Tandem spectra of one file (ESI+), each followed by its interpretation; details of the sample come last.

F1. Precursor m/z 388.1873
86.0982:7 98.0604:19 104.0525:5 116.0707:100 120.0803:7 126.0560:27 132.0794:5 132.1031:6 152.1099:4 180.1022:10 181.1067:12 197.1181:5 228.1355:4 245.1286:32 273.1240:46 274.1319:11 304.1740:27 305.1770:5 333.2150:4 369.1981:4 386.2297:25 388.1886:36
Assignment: C20H26N3O5+; most likely C20H25N3O5 as [M+H]+. No structure assigned. Likely class: Carboxylic acids and derivatives. Confidence 0.95. Retention time: 192 s.
Possible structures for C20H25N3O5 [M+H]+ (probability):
  0.20 O=CN1CCCC1C(=O)NC(Cc1ccccc1)C(=O)N1CCCC1C(=O)O (in silico)
  0.80 other
Annotated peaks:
  98.0604 = C5H8NO+
  116.0707 = C5H10NO2+
  120.0803 = C8H10N+
  126.0560 = C6H8NO2+
  132.1031 = C6H14NO2+
  180.1022 = C10H14NO2+
  181.1067 = C7H17O5+
  197.1181 = C11H17O3+
  228.1355 = C10H18N3O3+
  245.1286 = C14H17N2O2+
  273.1240 = C15H17N2O3+
  388.1886 = C20H26N3O5+ precursor

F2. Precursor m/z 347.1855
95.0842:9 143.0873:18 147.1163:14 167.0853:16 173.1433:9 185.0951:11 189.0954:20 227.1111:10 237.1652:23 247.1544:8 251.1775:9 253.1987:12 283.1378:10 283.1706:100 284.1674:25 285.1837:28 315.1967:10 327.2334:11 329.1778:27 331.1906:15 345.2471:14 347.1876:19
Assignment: Ion formula C20H27O5+; adduct and structure open. Confidence 0.99. Retention time: 253 s.
Annotated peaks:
  147.1163 = C11H15+
  167.0853 = C13H11+
  185.0951 = C13H13O+
  237.1652 = C18H21+
  247.1544 = C12H23O5+
  283.1706 = C19H23O2+ (CH2O2 + H2O lost)
  285.1837 = C19H25O2+ (CH2O3 lost)
  329.1778 = C20H25O4+ (H2O lost)
  347.1876 = C20H27O5+ precursor

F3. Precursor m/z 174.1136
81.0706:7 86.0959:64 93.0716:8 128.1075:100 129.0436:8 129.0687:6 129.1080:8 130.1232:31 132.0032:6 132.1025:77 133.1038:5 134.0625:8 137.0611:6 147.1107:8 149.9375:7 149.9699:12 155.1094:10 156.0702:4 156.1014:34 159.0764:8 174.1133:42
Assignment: C8H16NO3+; most likely C8H15NO3 as [M+H]+. No structure assigned. Likely class: Carboxylic acids and derivatives. Confidence 0.93. Retention time: 149 s.
Possible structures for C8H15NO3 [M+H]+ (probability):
  0.20 N-acetyl-l-leucine, CC(=O)NC(CC(C)C)C(=O)O
  0.05 N-Acetyl-allo-isoleucine, CCC(C)C(NC(C)=O)C(=O)O
  0.75 other
Annotated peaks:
  81.0706 = C6H9+ (C2H7NO3 lost)
  86.0959 = C5H12N+ (C3H4O3 lost)
  128.1075 = C7H14NO+ (CH2O2 lost)
  130.1232 = C7H16NO+ (CO2 lost)
  132.1025 = C6H14NO2+ (C2H2O lost)
  156.1014 = C8H14NO2+ (H2O lost)
  174.1133 = C8H16NO3+ precursor

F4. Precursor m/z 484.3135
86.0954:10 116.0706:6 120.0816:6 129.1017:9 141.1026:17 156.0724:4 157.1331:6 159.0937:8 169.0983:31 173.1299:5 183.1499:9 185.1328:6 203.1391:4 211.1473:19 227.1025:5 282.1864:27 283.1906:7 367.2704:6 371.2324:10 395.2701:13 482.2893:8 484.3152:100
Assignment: C23H42N5O6+; most likely C23H41N5O6 as [M+H]+. No structure assigned. Confidence 0.91. Retention time: 165 s.
Annotated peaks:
  86.0954 = C5H12N+
  116.0706 = C5H10NO2+
  120.0816 = C8H10N+
  129.1017 = C6H13N2O+
  141.1026 = C7H13N2O+
  157.1331 = C8H17N2O+
  169.0983 = C8H13N2O2+
  173.1299 = C8H17N2O2+
  183.1499 = C10H19N2O+
  185.1328 = C14H17+
  203.1391 = C9H19N2O3+
  211.1473 = C16H19+
  227.1025 = C10H15N2O4+
  367.2704 = C19H35N4O3+
  484.3152 = C23H42N5O6+ precursor

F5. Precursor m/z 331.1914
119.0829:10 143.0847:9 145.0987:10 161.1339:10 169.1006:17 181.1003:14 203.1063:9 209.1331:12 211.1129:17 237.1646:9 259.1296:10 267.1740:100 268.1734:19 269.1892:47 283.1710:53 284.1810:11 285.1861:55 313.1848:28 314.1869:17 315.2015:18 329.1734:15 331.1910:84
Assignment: Ion formula C20H27O4+; adduct and structure open. Confidence 0.99. Retention time: 257 s.
Annotated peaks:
  143.0847 = C11H11+
  161.1339 = C12H17+
  169.1006 = C13H13+
  181.1003 = C14H13+
  203.1063 = C13H15O2+
  209.1331 = C16H17+
  211.1129 = C15H15O+
  237.1646 = C18H21+ (C2H6O4 lost)
  267.1740 = C19H23O+ (CH2O2 + H2O lost)
  269.1892 = C19H25O+ (CH2O3 lost)
  283.1710 = C19H23O2+ (CH4O2 lost)
  285.1861 = C19H25O2+ (CH2O2 lost)
  331.1910 = C20H27O4+ precursor

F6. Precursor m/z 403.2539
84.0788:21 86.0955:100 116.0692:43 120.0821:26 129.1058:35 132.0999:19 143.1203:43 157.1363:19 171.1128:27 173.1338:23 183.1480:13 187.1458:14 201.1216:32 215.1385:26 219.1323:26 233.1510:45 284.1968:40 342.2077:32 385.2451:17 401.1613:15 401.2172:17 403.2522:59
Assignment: C18H35N4O6+; most likely C18H34N4O6 as [M+H]+. No structure assigned. Confidence 0.93. Retention time: 147 s.
Annotated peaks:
  86.0955 = C5H12N+
  120.0821 = C8H10N+
  171.1128 = C8H15N2O2+
  173.1338 = C13H17+
  183.1480 = C10H19N2O+
  187.1458 = C9H19N2O2+
  215.1385 = C10H19N2O3+
  233.1510 = C10H21N2O4+
  284.1968 = C14H26N3O3+
  385.2451 = C18H33N4O5+ (H2O lost)
  403.2522 = C18H35N4O6+ precursor

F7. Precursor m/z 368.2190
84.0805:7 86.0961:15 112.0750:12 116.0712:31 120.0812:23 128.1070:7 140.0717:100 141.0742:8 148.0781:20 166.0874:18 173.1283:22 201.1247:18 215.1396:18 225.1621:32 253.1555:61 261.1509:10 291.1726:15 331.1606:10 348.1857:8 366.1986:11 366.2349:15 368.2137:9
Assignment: C18H30N3O5+; most likely C18H29N3O5 as [M+H]+. No structure assigned. Confidence 0.95. Retention time: 178 s.
Possible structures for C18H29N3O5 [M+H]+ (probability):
  0.09 CCC(C)C(NC(=O)C1CCCN1C(C)=O)C(=O)N1CCCC1C(=O)O (in silico)
  0.08 CC(=O)N1CCCC1C(=O)NC(CC(C)C)C(=O)N1CCCC1C(=O)O (in silico)
  0.83 other
Annotated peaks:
  84.0805 = C5H10N+
  86.0961 = C5H12N+
  112.0750 = C6H10NO+
  116.0712 = C5H10NO2+
  120.0812 = C8H10N+
  128.1070 = C7H14NO+
  140.0717 = C7H10NO2+
  166.0874 = C9H12NO2+
  173.1283 = C8H17N2O2+
  201.1247 = C9H17N2O3+
  215.1396 = C10H19N2O3+
  225.1621 = C12H21N2O2+
  253.1555 = C13H21N2O3+
  261.1509 = C16H21O3+
  291.1726 = C16H23N2O3+ (C2H7NO2 lost)

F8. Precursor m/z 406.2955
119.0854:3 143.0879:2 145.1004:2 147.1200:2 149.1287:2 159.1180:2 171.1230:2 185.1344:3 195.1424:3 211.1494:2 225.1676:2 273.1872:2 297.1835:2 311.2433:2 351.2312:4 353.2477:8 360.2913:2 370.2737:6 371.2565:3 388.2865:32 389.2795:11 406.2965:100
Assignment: Ion formula C24H40NO4+; adduct and structure open. Confidence 0.99. Retention time: 244 s.
Possible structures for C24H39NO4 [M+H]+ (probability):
  0.14 CC(CCC(=O)O)C1CCC2C3NC(=O)CC4CC(O)CCC4(C)C3CCC12C
  0.13 CC(CCC(=O)O)C1(N)CCC2C3C(=O)CC4CC(O)CCC4(C)C3CCC21C
  0.12 CC(CCC(=O)O)C1CCC2C3C(O)CC4CC(N)CCC4(C)C3CC(=O)C12C
  0.09 CC(CCC(=O)O)C1CCC2C3C(=NO)CC4CC(O)CCC4(C)C3CCC12C
  0.09 CC(CCC(=O)O)C1CCC2C3CCC4CC(O)CCC4(C)C3CC(=O)NC12C
  0.43 other
Annotated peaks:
  119.0854 = C9H11+
  145.1004 = C11H13+
  159.1180 = C12H15+
  185.1344 = C14H17+
  211.1494 = C16H19+
  273.1872 = C18H25O2+
  353.2477 = C24H33O2+ (2 H2O + NH3 lost)
  360.2913 = C23H38NO2+ (CH2O2 lost)
  370.2737 = C24H36NO2+ (2 H2O lost)
  371.2565 = C24H35O3+ (H2O + NH3 lost)
  388.2865 = C24H38NO3+ (H2O lost)
  406.2965 = C24H40NO4+ precursor

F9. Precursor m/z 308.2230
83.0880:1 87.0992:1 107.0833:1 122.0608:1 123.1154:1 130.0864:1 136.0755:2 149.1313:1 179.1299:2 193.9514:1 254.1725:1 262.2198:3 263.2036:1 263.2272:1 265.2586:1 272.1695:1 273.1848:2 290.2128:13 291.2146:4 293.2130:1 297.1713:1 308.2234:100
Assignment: C18H30NO3+; most likely C18H29NO3 as [M+H]+. No structure assigned. Confidence 0.90. Retention time: 251 s.
Possible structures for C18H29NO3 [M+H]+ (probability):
  0.21 O=C(O)CC1(CN2CC3(CCCCC3)CC2=O)CCCCC1
  0.79 other
Annotated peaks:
  122.0608 = C7H8NO+
  130.0864 = C6H12NO2+
  136.0755 = C8H10NO+
  273.1848 = C18H25O2+ (H2O + NH3 lost)
  290.2128 = C18H28NO2+ (H2O lost)
  308.2234 = C18H30NO3+ precursor

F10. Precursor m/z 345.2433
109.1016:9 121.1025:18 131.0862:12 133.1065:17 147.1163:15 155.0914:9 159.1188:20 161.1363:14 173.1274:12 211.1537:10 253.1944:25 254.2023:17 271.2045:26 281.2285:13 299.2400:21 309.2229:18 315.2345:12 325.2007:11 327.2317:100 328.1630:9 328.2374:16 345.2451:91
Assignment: Ion formula C22H33O3+; adduct and structure open. Confidence 1.00. Retention time: 264 s.
Annotated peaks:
  109.1016 = C8H13+
  121.1025 = C9H13+
  131.0862 = C10H11+
  147.1163 = C11H15+
  253.1944 = C19H25+ (C3H8O3 lost)
  271.2045 = C19H27O+ (C3H6O2 lost)
  281.2285 = C21H29+ (CH2O2 + H2O lost)
  299.2400 = C21H31O+ (CH2O2 lost)
  309.2229 = C22H29O+ (2 H2O lost)
  315.2345 = C21H31O2+ (CH2O lost)
  327.2317 = C22H31O2+ (H2O lost)
  345.2451 = C22H33O3+ precursor

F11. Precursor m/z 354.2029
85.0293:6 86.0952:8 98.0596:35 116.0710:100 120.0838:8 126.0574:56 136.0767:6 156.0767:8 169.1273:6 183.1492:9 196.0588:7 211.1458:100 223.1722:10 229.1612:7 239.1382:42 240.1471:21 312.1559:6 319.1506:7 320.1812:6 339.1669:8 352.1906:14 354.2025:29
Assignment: C17H28N3O5+; most likely C17H27N3O5 as [M+H]+. No structure assigned. Likely class: Carboxylic acids and derivatives. Confidence 0.93. Retention time: 169 s.
Possible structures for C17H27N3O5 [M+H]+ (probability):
  0.12 CCC(C)C(NC(=O)C1CCCN1C=O)C(=O)N1CCCC1C(=O)O (in silico)
  0.06 CC(C)CC(NC(=O)C1CCCN1C=O)C(=O)N1CCCC1C(=O)O (in silico)
  0.82 other
Annotated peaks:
  85.0293 = C4H5O2+
  98.0596 = C5H8NO+
  116.0710 = C5H10NO2+
  136.0767 = C8H10NO+
  156.0767 = C6H10N3O2+
  183.1492 = C10H19N2O+
  211.1458 = C11H19N2O2+
  229.1612 = C16H21O+
  239.1382 = C12H19N2O3+
  312.1559 = C14H22N3O5+ (C3H6 lost)
  354.2025 = C17H28N3O5+ precursor

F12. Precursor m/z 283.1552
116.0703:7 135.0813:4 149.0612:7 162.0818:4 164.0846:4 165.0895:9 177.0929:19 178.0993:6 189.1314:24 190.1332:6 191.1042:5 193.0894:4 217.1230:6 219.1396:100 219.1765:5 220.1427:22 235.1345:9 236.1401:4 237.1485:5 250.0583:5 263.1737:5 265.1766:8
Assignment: C15H23O5+; most likely C15H22O5 as [M+H]+. No structure assigned. Confidence 0.91. Retention time: 194 s.
Annotated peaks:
  135.0813 = C9H11O+
  149.0612 = C9H9O2+
  177.0929 = C11H13O2+
  217.1230 = C14H17O2+ (CH6O3 lost)
  219.1396 = C14H19O2+ (CH2O2 + H2O lost)
  235.1345 = C14H19O3+ (CH4O2 lost)
  237.1485 = C14H21O3+ (CH2O2 lost)

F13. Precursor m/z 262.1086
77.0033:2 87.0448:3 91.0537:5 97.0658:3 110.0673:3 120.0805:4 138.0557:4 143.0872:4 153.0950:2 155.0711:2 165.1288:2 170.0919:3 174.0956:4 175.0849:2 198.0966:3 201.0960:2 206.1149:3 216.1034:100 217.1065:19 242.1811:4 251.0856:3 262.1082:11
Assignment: C14H16NO4+; most likely C14H15NO4 as [M+H]+. No structure assigned. Confidence 0.92. Retention time: 211 s.
Annotated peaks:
  91.0537 = C7H7+
  138.0557 = C7H8NO2+
  216.1034 = C13H14NO2+ (CH2O2 lost)
  262.1082 = C14H16NO4+ precursor

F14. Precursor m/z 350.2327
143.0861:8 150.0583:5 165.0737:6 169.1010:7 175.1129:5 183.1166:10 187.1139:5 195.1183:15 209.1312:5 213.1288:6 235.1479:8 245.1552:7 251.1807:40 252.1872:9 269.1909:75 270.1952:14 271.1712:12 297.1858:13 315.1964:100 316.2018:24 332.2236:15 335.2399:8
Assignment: Ion formula C20H32NO4+; adduct and structure open. Confidence 1.00. Retention time: 308 s.
Annotated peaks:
  143.0861 = C11H11+
  169.1010 = C13H13+
  175.1129 = C12H15O+
  183.1166 = C14H15+
  235.1479 = C18H19+
  245.1552 = C16H21O2+
  251.1807 = C19H23+ (CH9NO4 lost)
  269.1909 = C19H25O+ (CH7NO3 lost)
  271.1712 = C18H23O2+ (C2H9NO2 lost)
  297.1858 = C20H25O2+ (2 H2O + NH3 lost)
  315.1964 = C20H27O3+ (H2O + NH3 lost)
  332.2236 = C20H30NO3+ (H2O lost)

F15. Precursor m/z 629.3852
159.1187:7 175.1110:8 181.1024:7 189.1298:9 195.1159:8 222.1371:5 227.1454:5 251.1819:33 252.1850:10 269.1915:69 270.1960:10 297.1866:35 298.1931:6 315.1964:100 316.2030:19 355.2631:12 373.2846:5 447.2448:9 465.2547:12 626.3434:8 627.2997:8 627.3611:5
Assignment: Ion formula C40H53O6+; adduct and structure open. Confidence 0.95. Retention time: 306 s.
Annotated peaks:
  175.1110 = C12H15O+
  181.1024 = C14H13+
  195.1159 = C15H15+
  227.1454 = C16H19O+
  251.1819 = C19H23+
  269.1915 = C19H25O+
  297.1866 = C20H25O2+
  315.1964 = C20H27O3+
  355.2631 = C24H35O2+

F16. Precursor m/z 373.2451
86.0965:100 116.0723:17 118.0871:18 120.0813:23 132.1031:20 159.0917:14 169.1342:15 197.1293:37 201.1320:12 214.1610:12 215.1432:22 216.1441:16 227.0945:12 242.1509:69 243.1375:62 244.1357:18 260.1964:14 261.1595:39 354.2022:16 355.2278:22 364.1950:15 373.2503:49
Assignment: C17H33N4O5+; most likely C17H32N4O5 as [M+H]+. No structure assigned. Confidence 0.92. Retention time: 159 s.
Annotated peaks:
  86.0965 = C5H12N+
  118.0871 = C5H12NO2+
  120.0813 = C8H10N+
  132.1031 = C6H14NO2+
  159.0917 = C10H11N2+
  169.1342 = C9H17N2O+
  197.1293 = C10H17N2O2+
  214.1610 = C15H20N+
  215.1432 = C15H19O+
  242.1509 = C11H20N3O3+
  244.1357 = C15H18NO2+
  260.1964 = C12H26N3O3+
  261.1595 = C15H21N2O2+

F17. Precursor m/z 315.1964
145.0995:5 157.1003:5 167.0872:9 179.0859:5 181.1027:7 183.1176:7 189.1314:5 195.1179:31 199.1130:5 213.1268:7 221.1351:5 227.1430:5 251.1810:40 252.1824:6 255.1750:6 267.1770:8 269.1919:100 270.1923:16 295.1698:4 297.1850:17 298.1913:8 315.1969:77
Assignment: Ion formula C20H27O3+; adduct and structure open. Confidence 1.00. Retention time: 287 s.
Annotated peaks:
  157.1003 = C12H13+
  167.0872 = C13H11+
  181.1027 = C14H13+
  183.1176 = C14H15+
  195.1179 = C15H15+
  199.1130 = C14H15O+
  213.1268 = C15H17O+
  227.1430 = C16H19O+ (C4H8O2 lost)
  251.1810 = C19H23+ (CH2O2 + H2O lost)
  255.1750 = C18H23O+ (C2H4O2 lost)
  267.1770 = C19H23O+ (CH4O2 lost)
  269.1919 = C19H25O+ (CH2O2 lost)
  297.1850 = C20H25O2+ (H2O lost)
  315.1969 = C20H27O3+ precursor

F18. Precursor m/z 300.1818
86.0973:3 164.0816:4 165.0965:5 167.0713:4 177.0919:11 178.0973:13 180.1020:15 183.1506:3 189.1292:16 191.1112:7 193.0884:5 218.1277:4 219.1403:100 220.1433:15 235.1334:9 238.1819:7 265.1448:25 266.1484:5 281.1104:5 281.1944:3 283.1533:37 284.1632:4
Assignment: C15H26NO5+; most likely C15H22O5 as [M+NH4]+. No structure assigned. Confidence 0.95. Retention time: 194 s.
Annotated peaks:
  180.1020 = C10H14NO2+
  189.1292 = C13H17O+
  219.1403 = C14H19O2+ (CH7NO3 lost)
  235.1334 = C14H19O3+ (CH7NO2 lost)
  238.1819 = C14H24NO2+ (CH2O3 lost)
  265.1448 = C15H21O4+ (H2O + NH3 lost)
  283.1533 = C15H23O5+ (NH3 lost)

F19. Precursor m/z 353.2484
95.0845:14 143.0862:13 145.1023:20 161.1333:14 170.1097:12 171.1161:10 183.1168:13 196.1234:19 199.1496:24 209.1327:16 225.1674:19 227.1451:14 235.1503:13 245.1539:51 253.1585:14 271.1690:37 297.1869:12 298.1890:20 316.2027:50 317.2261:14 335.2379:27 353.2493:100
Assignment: Ion formula C24H33O2+; adduct and structure open. Likely class: Steroids and steroid derivatives. May be an in-source fragment. Confidence 1.00. Retention time: 309 s.
Annotated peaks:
  95.0845 = C7H11+
  143.0862 = C11H11+
  145.1023 = C11H13+
  161.1333 = C12H17+
  171.1161 = C13H15+
  183.1168 = C14H15+
  199.1496 = C15H19+
  209.1327 = C16H17+
  227.1451 = C16H19O+
  235.1503 = C18H19+
  245.1539 = C16H21O2+
  253.1585 = C18H21O+
  271.1690 = C18H23O2+ (C6H10 lost)
  297.1869 = C20H25O2+ (C4H8 lost)
  317.2261 = C24H29+ (2 H2O lost)
  335.2379 = C24H31O+ (H2O lost)
  353.2493 = C24H33O2+ precursor

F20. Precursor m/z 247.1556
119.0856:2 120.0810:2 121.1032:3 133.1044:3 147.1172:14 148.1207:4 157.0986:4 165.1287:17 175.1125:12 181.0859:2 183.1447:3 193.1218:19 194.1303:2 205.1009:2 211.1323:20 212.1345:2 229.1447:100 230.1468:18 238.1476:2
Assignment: C12H23O5+; most likely C12H22O5 as [M+H]+. No structure assigned. Confidence 0.97. Retention time: 202 s.
Possible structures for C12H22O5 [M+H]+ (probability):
  0.30 3-hydroxydodecanedioic acid, O=C(O)CCCCCCCCC(O)CC(=O)O
  0.05 6-hydroxydodecanedioic acid, O=C(O)CCCCCC(O)CCCCC(=O)O
  0.05 5-hydroxydodecanedioic acid, O=C(O)CCCCCCC(O)CCCC(=O)O
  0.05 4-hydroxydodecanedioic acid, O=C(O)CCCCCCCC(O)CCC(=O)O (in silico)
  0.55 other
Annotated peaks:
  147.1172 = C11H15+
  165.1287 = C11H17O+ (CH6O4 lost)
  175.1125 = C12H15O+ (H8O4 lost)
  193.1218 = C12H17O2+ (3 H2O lost)
  211.1323 = C12H19O3+ (2 H2O lost)
  229.1447 = C12H21O4+ (H2O lost)

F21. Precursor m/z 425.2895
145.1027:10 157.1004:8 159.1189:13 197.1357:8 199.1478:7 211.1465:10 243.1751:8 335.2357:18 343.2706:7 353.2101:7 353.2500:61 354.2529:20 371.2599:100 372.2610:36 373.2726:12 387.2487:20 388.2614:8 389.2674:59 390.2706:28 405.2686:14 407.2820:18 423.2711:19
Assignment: C24H41O6+; most likely C24H40O6 as [M+H]+. No structure assigned. Likely class: Steroids and steroid derivatives. Confidence 0.95. Retention time: 278 s.
Annotated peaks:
  145.1027 = C11H13+
  157.1004 = C12H13+
  199.1478 = C15H19+
  335.2357 = C24H31O+ (H10O5 lost)
  353.2500 = C24H33O2+ (H8O4 lost)
  371.2599 = C24H35O3+ (3 H2O lost)
  389.2674 = C24H37O4+ (2 H2O lost)
  407.2820 = C24H39O5+ (H2O lost)

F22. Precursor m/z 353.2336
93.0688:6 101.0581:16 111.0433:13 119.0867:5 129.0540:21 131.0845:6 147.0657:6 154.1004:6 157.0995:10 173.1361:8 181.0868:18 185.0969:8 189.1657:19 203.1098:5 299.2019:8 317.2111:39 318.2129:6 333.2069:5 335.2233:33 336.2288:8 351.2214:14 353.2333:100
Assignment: Ion formula C20H33O5+; adduct and structure open. Confidence 1.00. Retention time: 246 s.
Annotated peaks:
  93.0688 = C7H9+
  111.0433 = C6H7O2+
  119.0867 = C9H11+
  129.0540 = C6H9O3+
  131.0845 = C10H11+
  147.0657 = C6H11O4+
  181.0868 = C10H13O3+
  185.0969 = C13H13O+
  189.1657 = C14H21+
  299.2019 = C20H27O2+ (3 H2O lost)
  317.2111 = C20H29O3+ (2 H2O lost)
  335.2233 = C20H31O4+ (H2O lost)
  353.2333 = C20H33O5+ precursor

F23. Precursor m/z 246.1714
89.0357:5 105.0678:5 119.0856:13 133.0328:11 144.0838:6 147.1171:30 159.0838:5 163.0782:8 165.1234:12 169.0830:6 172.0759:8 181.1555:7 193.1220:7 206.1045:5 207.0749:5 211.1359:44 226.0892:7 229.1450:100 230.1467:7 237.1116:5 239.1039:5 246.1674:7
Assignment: Ion formula C12H24NO4+; adduct and structure open. Confidence 0.97. Retention time: 253 s.
Annotated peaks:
  119.0856 = C9H11+
  147.1171 = C11H15+ (CH9NO4 lost)
  193.1220 = C12H17O2+ (2 H2O + NH3 lost)
  229.1450 = C12H21O4+ (NH3 lost)

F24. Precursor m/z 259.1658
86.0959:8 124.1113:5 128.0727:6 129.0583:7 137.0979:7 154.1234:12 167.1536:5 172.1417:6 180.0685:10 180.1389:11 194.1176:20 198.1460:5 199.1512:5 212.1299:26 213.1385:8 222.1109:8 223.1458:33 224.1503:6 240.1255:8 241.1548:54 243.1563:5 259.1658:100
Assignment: C12H23N2O4+; most likely C12H22N2O4 as [M+H]+. No structure assigned. Confidence 0.80. Retention time: 182 s.
Annotated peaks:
  86.0959 = C5H12N+
  124.1113 = C8H14N+
  154.1234 = C9H16NO+
  167.1536 = C10H19N2+ (C2H4O4 lost)
  180.1389 = C11H18NO+ (CH5NO3 lost)
  194.1176 = C11H16NO2+ (CH7NO2 lost)
  212.1299 = C11H18NO3+ (CH5NO lost)
  223.1458 = C12H19N2O2+ (2 H2O lost)
  241.1548 = C12H21N2O3+ (H2O lost)
  259.1658 = C12H23N2O4+ precursor

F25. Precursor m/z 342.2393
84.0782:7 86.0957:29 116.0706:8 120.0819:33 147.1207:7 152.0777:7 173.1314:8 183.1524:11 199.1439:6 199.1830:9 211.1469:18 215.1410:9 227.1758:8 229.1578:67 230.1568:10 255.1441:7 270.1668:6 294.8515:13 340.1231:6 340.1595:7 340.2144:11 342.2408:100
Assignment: C17H32N3O4+; most likely C17H31N3O4 as [M+H]+. No structure assigned. Confidence 0.95. Retention time: 159 s.
Annotated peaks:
  86.0957 = C5H12N+
  116.0706 = C5H10NO2+
  120.0819 = C8H10N+
  173.1314 = C13H17+
  199.1439 = C10H19N2O2+
  211.1469 = C16H19+
  215.1410 = C10H19N2O3+
  227.1758 = C12H23N2O2+
  342.2408 = C17H32N3O4+ precursor

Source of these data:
Sample origin: Mus musculus
MS platform: maXis
Study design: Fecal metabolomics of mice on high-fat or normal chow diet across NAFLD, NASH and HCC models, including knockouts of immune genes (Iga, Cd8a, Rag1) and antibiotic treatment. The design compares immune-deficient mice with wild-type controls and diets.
Material: feces
Genotype: Cd8a knockout
Extract: ethanol-water (9:1)
Method: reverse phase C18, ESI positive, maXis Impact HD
Time: 6 months
Health: NASH, obesity, CD8KO
Strain: C57Bl/6
Treatment: high-fat diet
Antibiotics: none
Data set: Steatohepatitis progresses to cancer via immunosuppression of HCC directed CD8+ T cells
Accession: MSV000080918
